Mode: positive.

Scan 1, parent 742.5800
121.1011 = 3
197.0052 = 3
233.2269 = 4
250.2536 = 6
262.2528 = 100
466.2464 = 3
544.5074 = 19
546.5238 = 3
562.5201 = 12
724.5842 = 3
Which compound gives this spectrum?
Likely formula C42H79NO9 ([M+H]+, ion C42H80NO9+). Class: Sphingolipids. Retention 6.8 min.
Annotated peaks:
  562.5201 = C36H68NO3+
  544.5074 = C36H66NO2+
  262.2528 = C18H32N+
  250.2536 = C17H32N+

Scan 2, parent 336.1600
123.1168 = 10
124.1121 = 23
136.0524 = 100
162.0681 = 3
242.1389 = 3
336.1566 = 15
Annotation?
Level 4: C21H22NO3+. Retention 4.7 min.
Annotated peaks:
  336.1566 = precursor
  136.0524 = C8H8O2+•
  124.1121 = C8H14N+
  123.1168 = C9H15+

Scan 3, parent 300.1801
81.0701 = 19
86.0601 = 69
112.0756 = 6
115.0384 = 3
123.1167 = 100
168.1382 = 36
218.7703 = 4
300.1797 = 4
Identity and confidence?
The ion is C15H26NO5+. Retention 3.6 min.
Annotated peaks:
  300.1797 = precursor
  168.1382 = C10H18NO+
  123.1167 = C9H15+
  112.0756 = C6H10NO+
  86.0601 = C4H8NO+
  81.0701 = C6H9+

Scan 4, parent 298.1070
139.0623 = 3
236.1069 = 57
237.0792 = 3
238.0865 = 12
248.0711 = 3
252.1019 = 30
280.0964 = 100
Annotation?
Tentative composition C17H16NO4+. Retention 3.3 min.
Annotated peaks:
  280.0964 = C17H14NO3+
  252.1019 = C16H14NO2+
  238.0865 = C15H12NO2+
  236.1069 = C16H14NO+

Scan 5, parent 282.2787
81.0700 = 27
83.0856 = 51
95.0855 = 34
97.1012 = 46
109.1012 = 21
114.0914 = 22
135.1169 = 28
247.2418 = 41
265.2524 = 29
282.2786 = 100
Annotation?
The ion is C18H36NO+. Class: Fatty Acyls. May be an in-source fragment. Retention 5.7 min.
Annotated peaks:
  282.2786 = precursor
  265.2524 = C18H33O+
  247.2418 = C18H31+
  135.1169 = C10H15+
  114.0914 = C6H12NO+
  109.1012 = C8H13+
  97.1012 = C7H13+
  95.0855 = C7H11+
  83.0856 = C6H11+
  81.0700 = C6H9+

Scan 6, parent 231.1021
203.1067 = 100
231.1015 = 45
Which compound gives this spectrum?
The ion is C14H15O3+. Retention 4.3 min.
Annotated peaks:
  231.1015 = precursor
  203.1067 = C13H15O2+

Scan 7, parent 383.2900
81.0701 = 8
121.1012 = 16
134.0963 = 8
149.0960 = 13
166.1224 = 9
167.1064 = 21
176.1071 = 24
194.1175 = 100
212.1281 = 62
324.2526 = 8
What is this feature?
Likely formula C21H35NO4 ([M+NH4]+, ion C21H39N2O4+). Retention 5.5 min.
Annotated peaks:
  324.2526 = C19H34NO3+
  212.1281 = C11H18NO3+
  194.1175 = C11H16NO2+
  176.1071 = C11H14NO+
  167.1064 = C10H15O2+
  166.1224 = C10H16NO+
  149.0960 = C10H13O+
  134.0963 = C9H12N+
  121.1012 = C9H13+
  81.0701 = C6H9+

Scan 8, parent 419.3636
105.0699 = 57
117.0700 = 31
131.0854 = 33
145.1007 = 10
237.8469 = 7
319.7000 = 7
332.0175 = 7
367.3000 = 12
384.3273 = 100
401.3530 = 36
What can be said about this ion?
Likely formula C26H46N2O2 ([M+H]+, ion C26H47N2O2+). Retention 4.8 min.
Annotated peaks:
  401.3530 = C26H45N2O+
  384.3273 = C26H42NO+
  145.1007 = C11H13+
  131.0854 = C10H11+
  117.0700 = C9H9+
  105.0699 = C8H9+

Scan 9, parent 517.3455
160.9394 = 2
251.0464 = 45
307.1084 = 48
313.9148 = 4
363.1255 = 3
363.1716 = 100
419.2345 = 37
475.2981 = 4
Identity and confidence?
Likely formula C31H49O4P ([M+H]+, ion C31H50O4P+). Class: Organic phosphoric acids and derivatives. Retention 6.2 min.
Chance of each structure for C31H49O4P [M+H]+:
  CC(C)OP(=O)(Oc1ccc(C(C)(C)C)cc1C(C)(C)C)Oc1ccc(C(C)(C)C)cc1C(C)(C)C (in silico), p=0.14
  CCCOP(=O)(Oc1ccc(C(C)(C)C)cc1C(C)(C)C)Oc1ccc(C(C)(C)C)cc1C(C)(C)C (in silico), p=0.06
  something else, p=0.80
Annotated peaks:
  419.2345 = C24H36O4P+
  363.1716 = C20H28O4P+
  307.1084 = C16H20O4P+
  251.0464 = C12H12O4P+

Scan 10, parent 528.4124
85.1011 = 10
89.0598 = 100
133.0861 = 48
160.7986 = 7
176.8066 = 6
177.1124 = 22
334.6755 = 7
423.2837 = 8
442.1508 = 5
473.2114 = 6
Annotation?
Likely formula C26H54O9 ([M+NH4]+, ion C26H58NO9+). Class: Organooxygen compounds. Retention 5.2 min.
Chance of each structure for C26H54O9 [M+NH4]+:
  CCCCCCCCCCOCCOCCOCCOCCOCCOCCOCCOCCO, p=0.47
  CC(C)CCCCCCCOCCOCCOCCOCCOCCOCCOCCOCCO, p=0.08
  CCCCCC(CCC)COCCOCCOCCOCCOCCOCCOCCOCCO, p=0.04
  something else, p=0.41
Annotated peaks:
  177.1124 = C8H17O4+
  133.0861 = C6H13O3+
  89.0598 = C4H9O2+
  85.1011 = C6H13+

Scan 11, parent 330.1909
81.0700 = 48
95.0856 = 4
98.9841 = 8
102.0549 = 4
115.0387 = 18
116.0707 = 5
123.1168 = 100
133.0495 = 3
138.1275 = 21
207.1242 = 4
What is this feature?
Likely formula C16H27NO6 ([M+H]+, ion C16H28NO6+). Class: Fatty Acyls. Retention 4.6 min.
Annotated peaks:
  138.1275 = C9H16N+
  123.1168 = C9H15+
  116.0707 = C5H10NO2+
  115.0387 = C5H7O3+
  102.0549 = C4H8NO2+
  81.0700 = C6H9+

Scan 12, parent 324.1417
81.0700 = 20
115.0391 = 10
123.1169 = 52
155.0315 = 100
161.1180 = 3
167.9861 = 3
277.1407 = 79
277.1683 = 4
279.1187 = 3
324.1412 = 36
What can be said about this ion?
Likely formula C14H23NO6 ([M+Na]+, ion C14H23NNaO6+). Class: Fatty Acyls. Retention 4.9 min.
Annotated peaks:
  324.1412 = precursor
  155.0315 = C5H8NaO4+
  123.1169 = C9H15+
  115.0391 = C5H7O3+
  81.0700 = C6H9+

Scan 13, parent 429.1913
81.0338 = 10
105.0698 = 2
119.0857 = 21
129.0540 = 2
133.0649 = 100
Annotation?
Tentative composition C24H29O7+. Retention 4.3 min.
Annotated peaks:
  133.0649 = C9H9O+
  119.0857 = C9H11+
  81.0338 = C5H5O+

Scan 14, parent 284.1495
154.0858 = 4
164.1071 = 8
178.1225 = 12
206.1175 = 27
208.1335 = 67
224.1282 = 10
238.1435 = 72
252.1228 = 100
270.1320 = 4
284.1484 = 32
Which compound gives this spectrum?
Likely formula C14H21NO5 ([M+H]+, ion C14H22NO5+). Class: Carboxylic acids and derivatives. Retention 3.6 min.
Annotated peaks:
  284.1484 = precursor
  252.1228 = C13H18NO4+
  238.1435 = C13H20NO3+
  224.1282 = C12H18NO3+
  208.1335 = C12H18NO2+
  206.1175 = C12H16NO2+
  178.1225 = C11H16NO+
  164.1071 = C10H14NO+

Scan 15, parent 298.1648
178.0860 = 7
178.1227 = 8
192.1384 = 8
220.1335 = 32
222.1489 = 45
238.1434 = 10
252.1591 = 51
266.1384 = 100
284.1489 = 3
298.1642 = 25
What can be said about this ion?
Likely formula C15H23NO5 ([M+H]+, ion C15H24NO5+). Retention 3.9 min.
Annotated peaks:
  298.1642 = precursor
  266.1384 = C14H20NO4+
  252.1591 = C14H22NO3+
  238.1434 = C13H20NO3+
  222.1489 = C13H20NO2+
  220.1335 = C13H18NO2+
  192.1384 = C12H18NO+
  178.1227 = C11H16NO+
  178.0860 = C10H12NO2+

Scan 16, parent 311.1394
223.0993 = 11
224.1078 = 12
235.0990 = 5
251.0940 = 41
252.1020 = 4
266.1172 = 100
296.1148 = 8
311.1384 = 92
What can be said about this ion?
Likely formula C18H18N2O3 ([M+H]+, ion C18H19N2O3+). Class: Indoles and derivatives. Retention 4.3 min.
Annotated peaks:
  311.1384 = precursor
  266.1172 = C17H16NO2+
  251.0940 = C16H13NO2+•
  224.1078 = C15H14NO+
  223.0993 = C15H13NO+•

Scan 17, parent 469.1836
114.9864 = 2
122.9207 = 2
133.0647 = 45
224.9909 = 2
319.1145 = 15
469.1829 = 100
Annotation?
The ion is C24H30NaO8+. Retention 4.2 min.
Annotated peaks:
  469.1829 = precursor
  319.1145 = C15H20NaO6+
  133.0647 = C9H9O+

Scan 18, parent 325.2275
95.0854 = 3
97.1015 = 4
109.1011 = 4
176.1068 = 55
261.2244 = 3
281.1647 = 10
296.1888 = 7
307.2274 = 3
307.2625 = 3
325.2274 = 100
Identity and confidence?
The ion is C21H29N2O+. Class: Benzene and substituted derivatives. Retention 5.3 min.
Annotated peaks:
  325.2274 = precursor
  296.1888 = C19H24N2O+•
  281.1647 = C18H21N2O+
  176.1068 = C11H14NO+
  109.1011 = C8H13+
  97.1015 = C7H13+
  95.0854 = C7H11+

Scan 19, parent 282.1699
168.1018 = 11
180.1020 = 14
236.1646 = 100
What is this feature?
Likely formula C15H23NO4 ([M+H]+, ion C15H24NO4+). Class: Carboxylic acids and derivatives. Retention 4.5 min.
Chance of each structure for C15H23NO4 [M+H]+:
  CC(C)CC(C(=O)O)N1C(=O)CC2(CCCCC2)C1=O, p=0.08
  CCC1CC2C(=O)N(C(CC(C)C)C(=O)O)C(=O)C2C1, p=0.04
  something else, p=0.88
Annotated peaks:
  236.1646 = C14H22NO2+
  180.1020 = C10H14NO2+
  168.1018 = C9H14NO2+

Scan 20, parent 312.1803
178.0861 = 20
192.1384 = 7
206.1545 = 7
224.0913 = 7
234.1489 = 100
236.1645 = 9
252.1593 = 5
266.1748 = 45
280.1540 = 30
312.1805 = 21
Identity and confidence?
Likely formula C16H25NO5 ([M+H]+, ion C16H26NO5+). Retention 4.4 min.
Annotated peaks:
  312.1805 = precursor
  280.1540 = C15H22NO4+
  266.1748 = C15H24NO3+
  252.1593 = C14H22NO3+
  236.1645 = C14H22NO2+
  234.1489 = C14H20NO2+
  224.0913 = C11H14NO4+
  206.1545 = C13H20NO+
  192.1384 = C12H18NO+
  178.0861 = C10H12NO2+

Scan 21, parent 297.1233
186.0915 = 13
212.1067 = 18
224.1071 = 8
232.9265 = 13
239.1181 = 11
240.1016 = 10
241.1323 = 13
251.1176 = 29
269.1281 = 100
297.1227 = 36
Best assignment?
Likely formula C17H16N2O3 ([M+H]+, ion C17H17N2O3+). Retention 3.3 min.
Annotated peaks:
  297.1227 = precursor
  269.1281 = C16H17N2O2+
  251.1176 = C16H15N2O+
  240.1016 = C15H14NO2+
  239.1181 = C15H15N2O+
  224.1071 = C15H14NO+
  212.1067 = C14H14NO+
  186.0915 = C12H12NO+

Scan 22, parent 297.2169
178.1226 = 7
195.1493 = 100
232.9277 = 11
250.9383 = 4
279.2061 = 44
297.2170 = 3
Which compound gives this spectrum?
Likely formula C16H28N2O3 ([M+H]+, ion C16H29N2O3+). Retention 3.8 min.
Annotated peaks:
  297.2170 = precursor
  279.2061 = C16H27N2O2+
  195.1493 = C11H19N2O+
  178.1226 = C11H16NO+

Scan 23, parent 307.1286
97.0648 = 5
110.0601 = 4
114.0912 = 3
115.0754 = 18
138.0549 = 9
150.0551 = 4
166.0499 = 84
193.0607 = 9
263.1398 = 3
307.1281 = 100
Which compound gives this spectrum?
Likely formula C15H18N2O5 ([M+H]+, ion C15H19N2O5+). Another ion of the same compound would help confirm this. Retention 3.3 min.
Annotated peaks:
  307.1281 = precursor
  193.0607 = C9H9N2O3+
  166.0499 = C8H8NO3+
  150.0551 = C8H8NO2+
  138.0549 = C7H8NO2+
  115.0754 = C6H11O2+
  110.0601 = C6H8NO+
  97.0648 = C6H9O+

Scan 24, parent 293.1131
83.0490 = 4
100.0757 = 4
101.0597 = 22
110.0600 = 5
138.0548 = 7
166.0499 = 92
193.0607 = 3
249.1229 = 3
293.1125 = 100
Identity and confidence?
Level 4: C14H16N2O5 | [M+H]+. Retention 3.8 min.
Annotated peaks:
  293.1125 = precursor
  166.0499 = C8H8NO3+
  138.0548 = C7H8NO2+
  110.0600 = C6H8NO+
  101.0597 = C5H9O2+
  100.0757 = C5H10NO+
  83.0490 = C5H7O+

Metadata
Organism or sample type: Zea mays
Acquired on: Q-Exactive
Preparation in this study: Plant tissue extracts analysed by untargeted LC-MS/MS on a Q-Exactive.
Treatment: uninoculated control
Time: time point T4
Material: root
Title: Corn Time Laps II
Accession: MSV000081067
